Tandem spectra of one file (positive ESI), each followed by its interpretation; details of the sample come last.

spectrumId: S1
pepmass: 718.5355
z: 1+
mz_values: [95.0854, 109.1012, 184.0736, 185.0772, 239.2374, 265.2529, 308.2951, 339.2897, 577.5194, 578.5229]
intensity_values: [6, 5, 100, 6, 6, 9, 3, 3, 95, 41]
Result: Ion formula C39H77NO8P+; adduct and structure open. Class: Glycerophospholipids. (p = 1.00). Retention time: 3377 s.
Assigned peaks: 95.0854 C7H11+; 109.1012 C8H13+; 184.0736 C5H15NO4P+; 239.2374 C16H31O+; 265.2529 C18H33O+; 577.5194 C37H69O4+

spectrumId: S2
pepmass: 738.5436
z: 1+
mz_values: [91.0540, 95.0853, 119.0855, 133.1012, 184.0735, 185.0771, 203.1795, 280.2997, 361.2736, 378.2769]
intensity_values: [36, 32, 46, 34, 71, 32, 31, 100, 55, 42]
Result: ether phosphatidylcholine; PC O-34:5; C42H76NO7P; [M+H]+. Only the total of carbons and double bonds is known. Retention time: 3429 s.
Assigned peaks: 91.0540 C7H7+; 95.0853 C7H11+; 119.0855 C9H11+; 133.1012 C10H13+; 184.0735 C5H15NO4P+; 203.1795 C15H23+; 280.2997 C19H38N+; 361.2736 C23H37O3+

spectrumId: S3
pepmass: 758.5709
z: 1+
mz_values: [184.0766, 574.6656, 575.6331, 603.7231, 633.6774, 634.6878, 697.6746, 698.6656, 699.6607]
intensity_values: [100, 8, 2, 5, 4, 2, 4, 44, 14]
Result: Lipid PC 34:2 (C42H80NO8P, [M+H]+); chains and positions are not fixed. (p = 1.00). Retention time: 3443 s.
Assigned peaks: 184.0766 C12H10NO+

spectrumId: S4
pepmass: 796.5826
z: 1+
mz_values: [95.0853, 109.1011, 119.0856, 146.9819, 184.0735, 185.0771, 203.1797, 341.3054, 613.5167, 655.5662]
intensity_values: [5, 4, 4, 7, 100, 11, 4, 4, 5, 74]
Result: Ion formula C45H83NO8P+; adduct and structure open. Class: Glycerophospholipids. (p = 0.99). Retention time: 3530 s.
Assigned peaks: 95.0853 C7H11+; 184.0735 C5H15NO4P+; 203.1797 C15H23+; 341.3054 C21H41O3+; 613.5167 C40H69O4+; 655.5662 C43H75O4+

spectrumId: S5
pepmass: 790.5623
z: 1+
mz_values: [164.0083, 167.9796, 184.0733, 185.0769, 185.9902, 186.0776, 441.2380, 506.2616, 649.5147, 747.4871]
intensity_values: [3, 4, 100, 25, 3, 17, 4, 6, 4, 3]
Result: Unassigned. Retention time: 3600 s.

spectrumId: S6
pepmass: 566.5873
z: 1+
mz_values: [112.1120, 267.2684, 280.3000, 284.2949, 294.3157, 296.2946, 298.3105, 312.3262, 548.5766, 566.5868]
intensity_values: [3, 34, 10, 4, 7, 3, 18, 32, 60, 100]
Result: Likely formula C37H75NO2 ([M+H]+, ion C37H76NO2+). (p = 0.91). Retention time: 3761 s.
Assigned peaks: 112.1120 C7H14N+; 267.2684 C18H35O+; 280.3000 C19H38N+; 284.2949 C18H38NO+; 294.3157 C20H40N+; 296.2946 C19H38NO+; 298.3105 C19H40NO+; 312.3262 C20H42NO+; 548.5766 C37H74NO+ (H2O lost); 566.5868 precursor

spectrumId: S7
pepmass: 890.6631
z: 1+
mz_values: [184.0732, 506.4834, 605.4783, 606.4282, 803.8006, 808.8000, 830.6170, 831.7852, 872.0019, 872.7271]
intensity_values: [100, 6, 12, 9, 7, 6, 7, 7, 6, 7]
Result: PC 44:6, C52H92NO8P, [M+H]+; phosphatidylcholine by its class-specific fragments. Retention time: 3766 s.
Assigned peaks: 184.0732 C5H15NO4P+; 606.4282 C35H61NO5P+

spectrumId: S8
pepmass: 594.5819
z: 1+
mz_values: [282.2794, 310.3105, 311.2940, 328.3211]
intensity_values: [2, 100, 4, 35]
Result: Likely formula C38H75NO3 ([M+H]+, ion C38H76NO3+). Class: Fatty Acyls. (p = 0.99). Retention time: 3831 s.
Chance of each structure for C38H75NO3 [M+H]+: 2-(octadecanoylamino)ethyl octadecanoate, CCCCCCCCCCCCCCCCCC(=O)NCCOC(=O)CCCCCCCCCCCCCCCCC 18%; N-(2-hydroxyethyl)-N-octadecanoyloctadecanamide, CCCCCCCCCCCCCCCCCC(=O)N(CCO)C(=O)CCCCCCCCCCCCCCCCC 3%; other 79%
Assigned peaks: 310.3105 C20H40NO+; 311.2940 C20H39O2+; 328.3211 C20H42NO2+

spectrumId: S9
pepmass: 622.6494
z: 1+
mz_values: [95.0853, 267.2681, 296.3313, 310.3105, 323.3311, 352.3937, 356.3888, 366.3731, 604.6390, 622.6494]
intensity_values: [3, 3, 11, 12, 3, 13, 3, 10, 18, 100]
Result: Ion formula C41H84NO2+; adduct and structure open. (p = 0.94). Retention time: 3971 s.
Assigned peaks: 95.0853 C7H11+; 267.2681 C18H35O+; 296.3313 C20H42N+; 310.3105 C20H40NO+; 323.3311 C22H43O+; 352.3937 C24H50N+; 356.3888 C23H50NO+; 366.3731 C24H48NO+; 604.6390 C41H82NO+ (H2O lost); 622.6494 precursor

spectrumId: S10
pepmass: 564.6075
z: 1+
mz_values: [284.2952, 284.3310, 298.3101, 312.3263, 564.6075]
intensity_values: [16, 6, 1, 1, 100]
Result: Likely formula C38H77NO ([M+H]+, ion C38H78NO+). Class: Fatty Acyls. (p = 0.97). Retention time: 4011 s.
Chance of each structure for C38H77NO [M+H]+: CCCCCCCCCCCCCCCCCCCCNC(=O)CCCCCCCCCCCCCCCCC (in silico) 11%; N-octadecylicosanamide, CCCCCCCCCCCCCCCCCCCC(=O)NCCCCCCCCCCCCCCCCCC 7%; CCCCCCCCCCCCCCCCCCCNC(=O)CCCCCCCCCCCCCCCCCC (in silico) 7%; other 75%
Assigned peaks: 284.2952 C18H38NO+; 284.3310 C19H42N+; 312.3263 C20H42NO+; 564.6075 precursor

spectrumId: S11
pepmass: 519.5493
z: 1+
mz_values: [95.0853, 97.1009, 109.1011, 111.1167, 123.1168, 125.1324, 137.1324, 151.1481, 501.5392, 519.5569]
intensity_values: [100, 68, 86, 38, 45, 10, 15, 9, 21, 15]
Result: Likely formula C36H70O ([M+H]+, ion C36H71O+). (p = 0.86). Retention time: 4227 s.
Chance of each structure for C36H70O [M+H]+: hexatriaconta-27,30-dien-18-ol, CCCCCC=CCC=CCCCCCCCCC(O)CCCCCCCCCCCCCCCCC 11%; hexatriacont-27-en-2-one, CCCCCCCCC=CCCCCCCCCCCCCCCCCCCCCCCCCC(C)=O 5%; other 84%
Assigned peaks: 95.0853 C7H11+; 97.1009 C7H13+; 109.1011 C8H13+; 111.1167 C8H15+; 123.1168 C9H15+; 125.1324 C9H17+; 137.1324 C10H17+; 151.1481 C11H19+; 501.5392 C36H69+ (H2O lost)

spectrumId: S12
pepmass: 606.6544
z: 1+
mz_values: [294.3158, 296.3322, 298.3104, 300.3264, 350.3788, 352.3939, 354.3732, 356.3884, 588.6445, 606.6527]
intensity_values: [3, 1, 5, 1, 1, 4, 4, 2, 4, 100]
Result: Ion formula probably C41H84NO+. (p = 0.62). Retention time: 4239 s.
Assigned peaks: 294.3158 C20H40N+; 296.3322 C20H42N+; 298.3104 C19H40NO+; 300.3264 C19H42NO+; 350.3788 C24H48N+; 352.3939 C24H50N+; 354.3732 C23H48NO+; 356.3884 C23H50NO+; 588.6445 C41H82N+ (H2O lost); 606.6527 precursor

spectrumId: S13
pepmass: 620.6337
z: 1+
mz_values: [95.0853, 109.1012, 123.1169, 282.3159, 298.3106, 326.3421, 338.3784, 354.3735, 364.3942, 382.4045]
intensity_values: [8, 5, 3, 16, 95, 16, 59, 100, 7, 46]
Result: Ion formula C41H82NO2+; adduct and structure open. (p = 0.97). Retention time: 4251 s.
Assigned peaks: 95.0853 C7H11+; 109.1012 C8H13+; 282.3159 C19H40N+; 298.3106 C19H40NO+; 326.3421 C21H44NO+; 338.3784 C23H48N+; 354.3735 C23H48NO+; 364.3942 C25H50N+; 382.4045 C25H52NO+

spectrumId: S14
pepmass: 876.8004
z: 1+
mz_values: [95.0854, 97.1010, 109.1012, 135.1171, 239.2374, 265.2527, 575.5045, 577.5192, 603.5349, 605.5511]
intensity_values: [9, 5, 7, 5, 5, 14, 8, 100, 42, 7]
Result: [M+NH4]+ of TG 52:2, C55H102O6 (rule-based lipid annotation). Only the total of carbons and double bonds is known. Retention time: 4283 s.
Assigned peaks: 95.0854 C7H11+; 97.1010 C7H13+; 109.1012 C8H13+; 135.1171 C10H15+; 239.2374 C16H31O+; 265.2527 C18H33O+; 575.5045 C37H67O4+; 577.5192 C37H69O4+; 603.5349 C39H71O4+; 605.5511 C39H73O4+

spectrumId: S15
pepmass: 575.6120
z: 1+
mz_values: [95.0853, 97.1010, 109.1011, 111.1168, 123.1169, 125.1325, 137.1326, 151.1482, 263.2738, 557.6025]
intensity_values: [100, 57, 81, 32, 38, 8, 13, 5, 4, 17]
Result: Likely formula C40H78O ([M+H]+, ion C40H79O+). (p = 0.86). Retention time: 4342 s.
Chance of each structure for C40H78O [M+H]+: C=C(CCCC(C)CCCC(C)CCCC(C)C)C(CO)CC=C(C)CCCC(C)CCCC(C)CCCC(C)C 4%; CC(=CCC(O)C=C(C)CCCC(C)CCCC(C)CCCC(C)C)CCCC(C)CCCC(C)CCCC(C)C 4%; CCCCCCCCC=CCCCCCCCCCCCCCCCCCCCCCCCCCCCCC(C)=O (in silico) 3%; other 89%
Assigned peaks: 95.0853 C7H11+; 97.1010 C7H13+; 109.1011 C8H13+; 111.1168 C8H15+; 123.1169 C9H15+; 125.1325 C9H17+; 137.1326 C10H17+; 151.1482 C11H19+; 557.6025 C40H77+ (H2O lost)

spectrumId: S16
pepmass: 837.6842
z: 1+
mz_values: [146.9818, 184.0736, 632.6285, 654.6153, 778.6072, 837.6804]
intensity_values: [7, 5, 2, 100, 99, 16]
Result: Likely formula C47H95N2O6P ([M+Na]+, ion C47H95N2NaO6P+). Class: Sphingolipids. (p = 0.91). Retention time: 4991 s.
Assigned peaks: 146.9818 C2H5NaO4P+; 778.6072 C44H86NNaO6P+ (C3H9N lost); 837.6804 precursor

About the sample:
Organism: Homo sapiens
MS platform: LTQ Orbitrap Velos
Preparation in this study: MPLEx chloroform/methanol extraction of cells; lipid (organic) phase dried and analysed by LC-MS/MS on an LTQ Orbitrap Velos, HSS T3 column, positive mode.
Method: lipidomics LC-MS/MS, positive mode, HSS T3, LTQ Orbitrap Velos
Treatment: mock infection (no virus)
Time: 0 h
Material: primary lung fibroblasts
Project: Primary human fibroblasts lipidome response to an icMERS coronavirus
